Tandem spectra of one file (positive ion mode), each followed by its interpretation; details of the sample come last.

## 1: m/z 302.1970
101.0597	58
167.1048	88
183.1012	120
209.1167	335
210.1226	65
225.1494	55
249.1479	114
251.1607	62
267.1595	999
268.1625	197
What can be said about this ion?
Likely formula C15H24O5 ([M+NH4]+, ion C15H28NO5+). Retention time: 3.2 min.
Peak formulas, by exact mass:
101.0597 C5H9O2+
183.1012 C10H15O3+ (loss of C5H13NO2)
209.1167 C12H17O3+ (loss of C3H11NO2)
225.1494 C13H21O3+ (loss of C2H7NO2)
249.1479 C15H21O3+ (loss of 2 H2O + NH3)
267.1595 C15H23O4+ (loss of H2O + NH3)

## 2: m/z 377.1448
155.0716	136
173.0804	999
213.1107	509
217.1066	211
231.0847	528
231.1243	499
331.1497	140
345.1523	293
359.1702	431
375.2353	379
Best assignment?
Unknown. Retention time: 3.5 min.

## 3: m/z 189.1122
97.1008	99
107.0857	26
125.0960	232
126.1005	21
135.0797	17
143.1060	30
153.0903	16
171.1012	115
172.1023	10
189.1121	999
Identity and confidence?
Azelaic acid, C9H16O4, [M+H]+, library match (level 2). SMILES OC(=O)CCCCCCCC(=O)O Lipid shorthand: FA 9:1;O2. (Lipids and lipid-like molecules / Fatty Acyls). Retention time: 3.2 min.
Peak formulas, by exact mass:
97.1008 C7H13+ (loss of C2H4O4)
107.0857 C8H11+ (loss of CH6O4)
125.0960 C8H13O+ (loss of CH2O2 + H2O)
135.0797 C9H11O+ (loss of 3 H2O)
143.1060 C8H15O2+ (loss of CH2O2)
153.0903 C9H13O2+ (loss of 2 H2O)
171.1012 C9H15O3+ (loss of H2O)
189.1121 C9H17O4+ precursor

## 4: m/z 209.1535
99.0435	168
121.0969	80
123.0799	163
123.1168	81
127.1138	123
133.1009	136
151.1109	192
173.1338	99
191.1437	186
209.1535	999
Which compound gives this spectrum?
Ion formula C13H21O2+; adduct and structure open. Retention time: 3.1 min.
Peak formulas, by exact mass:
99.0435 C5H7O2+ (loss of C8H14)
123.0799 C8H11O+ (loss of C5H10O)
123.1168 C9H15+ (loss of C4H6O2)
133.1009 C10H13+ (loss of C3H8O2)
151.1109 C10H15O+ (loss of C3H6O)
191.1437 C13H19O+ (loss of H2O)
209.1535 C13H21O2+ precursor

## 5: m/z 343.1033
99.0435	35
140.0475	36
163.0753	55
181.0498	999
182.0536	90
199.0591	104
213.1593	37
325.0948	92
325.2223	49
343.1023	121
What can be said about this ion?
Ion formula C15H19O9+; adduct and structure open. Retention time: 3.0 min.
Peak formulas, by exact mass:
163.0753 C10H11O2+ (loss of C5H8O7)
181.0498 C9H9O4+ (loss of C6H10O5)
199.0591 C9H11O5+ (loss of C6H8O4)
343.1023 C15H19O9+ precursor

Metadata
Organism listed for the study: Homo sapiens
Acquired on: maXis
Preparation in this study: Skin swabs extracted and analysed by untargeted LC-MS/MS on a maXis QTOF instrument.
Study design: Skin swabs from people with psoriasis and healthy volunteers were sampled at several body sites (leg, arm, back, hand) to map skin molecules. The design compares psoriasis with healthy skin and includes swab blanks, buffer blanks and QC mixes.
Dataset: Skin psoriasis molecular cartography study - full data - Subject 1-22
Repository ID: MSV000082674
